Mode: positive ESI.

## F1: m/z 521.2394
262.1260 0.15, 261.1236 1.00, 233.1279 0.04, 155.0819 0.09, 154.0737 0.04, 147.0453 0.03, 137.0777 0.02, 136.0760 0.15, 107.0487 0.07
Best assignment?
The ion is C28H33N4O6+. Likely class: Carboxylic acids and derivatives. Retention 91 s.
Peak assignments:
- 107.0487 C7H7O+
- 136.0760 C8H10NO+
- 155.0819 C7H11N2O2+
- 233.1279 C13H17N2O2+
- 261.1236 C14H17N2O3+

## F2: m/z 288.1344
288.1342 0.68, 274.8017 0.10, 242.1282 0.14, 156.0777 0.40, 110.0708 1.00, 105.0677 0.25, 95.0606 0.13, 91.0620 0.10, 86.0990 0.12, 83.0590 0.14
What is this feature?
The ion is C15H18N3O3+. Likely class: Carboxylic acids and derivatives. Retention 91 s.
Peak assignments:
- 83.0590 C4H7N2+
- 95.0606 C5H7N2+
- 110.0708 C5H8N3+
- 242.1282 C14H16N3O+ (loss of CH2O2)
- 288.1342 C15H18N3O3+ (precursor)

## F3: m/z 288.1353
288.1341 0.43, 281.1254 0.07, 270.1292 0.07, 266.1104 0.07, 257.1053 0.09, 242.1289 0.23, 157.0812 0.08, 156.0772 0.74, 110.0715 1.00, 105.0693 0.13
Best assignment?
The ion is C15H18N3O3+. Likely class: Carboxylic acids and derivatives. Retention 93 s.
Peak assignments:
- 105.0693 C8H9+
- 110.0715 C5H8N3+
- 156.0772 C6H10N3O2+
- 242.1289 C14H16N3O+ (loss of CH2O2)
- 288.1341 C15H18N3O3+ (precursor)

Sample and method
Organism listed for the study: Homo sapiens
MS platform: maXis
This injection: method: C18 reverse phase, positive ESI, maXis Impact HD; medium: reinforced clostridial medium; material: culture supernatant; strain: Peptostreptococcus sp. CC14N; setting: anaerobic; extract: SPE, 100% methanol elution
Project: HMP cultures full set
